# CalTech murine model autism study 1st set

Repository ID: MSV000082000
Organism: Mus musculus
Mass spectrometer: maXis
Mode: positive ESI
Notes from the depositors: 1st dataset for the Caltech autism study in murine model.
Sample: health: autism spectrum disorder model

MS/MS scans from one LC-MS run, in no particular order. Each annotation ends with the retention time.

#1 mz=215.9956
# ++ (4-15%)
128.9837, 143.9528, 177.0007, 191.9715, 192.9767
# +++ (15-50%)
111.9846 [C4H2NOS+], 142.9533, 150.9701 [C3H3O5S+], 156.9575, 174.9681 [C5H3O5S+], 174.9916 [C5H5NO4S+•]
# ++++ (above 50% of base peak)
132.9583 [C3HO4S+], 155.9742, 173.9849 [C5H4NO4S+]
#2 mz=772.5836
# ++ (4-15%)
124.9999 [C2H6O4P+], 185.0783, 341.3041 [C21H41O3+], 627.5355 [C41H71O4+], 629.5538, 768.5719, 770.5746
# +++ (15-50%)
628.5417 [C37H75NO4P+], 769.5557, 772.5912 [C43H83NO8P+ (precursor)]
# ++++ (above 50% of base peak)
184.0730 [C5H15NO4P+]
#3 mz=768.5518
# ++ (4-15%)
310.3087 [C20H40NO+], 341.3049 [C21H41O3+], 361.2719 [C23H37O3+], 577.5203, 623.5020, 625.5323, 629.5339, 765.5217, 766.5294
# +++ (15-50%)
184.0731 [C5H15NO4P+], 624.5055, 628.5410 [C37H75NO4P+]
# ++++ (above 50% of base peak)
627.5344 [C41H71O4+], 768.5567 [C43H79NO8P+ (precursor)]
#4 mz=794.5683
# ++ (4-15%)
185.0771, 186.0802, 605.5478 [C39H73O4+], 654.5472, 760.5890, 782.5864, 790.5388, 790.6130, 791.5373, 792.5987, 794.5737 [C45H81NO8P+ (precursor)]
# +++ (15-50%)
653.5522 [C43H73O4+]
# ++++ (above 50% of base peak)
184.0729 [C5H15NO4P+]
#5 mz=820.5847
# ++ (4-15%)
816.6990
# +++ (15-50%)
820.5873 [C47H83NO8P+ (precursor)]
# ++++ (above 50% of base peak)
184.0730 [C5H15NO4P+]
#6 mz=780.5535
# + (below 4%)
577.5172, 724.4948
# ++ (4-15%)
86.0964 [C5H12N+], 575.5048, 576.5071, 598.4896, 599.5010, 722.4808, 723.4947 [C39H73NaO8P+]
# +++ (15-50%)
146.9821 [C2H5NaO4P+], 184.0736, 597.4866, 721.4787 [C39H71NaO8P+]
# ++++ (above 50% of base peak)
780.5533 [C42H80NNaO8P+ (precursor)]

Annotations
1 (215.9956): Best ion formula, uncertain: C7H6NO5S+. Retention time: 0.3 min.
2 (772.5836): Ion formula C43H83NO8P+; adduct and structure open. Class: Glycerophospholipids. Retention time: 11.0 min.
3 (768.5518): Ion formula C43H79NO8P+; adduct and structure open. Class: Glycerophospholipids. Retention time: 9.8 min.
4 (794.5683): Ion formula C45H81NO8P+; adduct and structure open. Class: Glycerophospholipids. Retention time: 12.0 min.
5 (820.5847): Ion formula C47H83NO8P+; adduct and structure open. Class: Glycerophospholipids. Retention time: 12.3 min.
6 (780.5535): Ion formula C42H80NNaO8P+; adduct and structure open. Class: Glycerophospholipids. (p = 0.98). Retention time: 12.3 min.
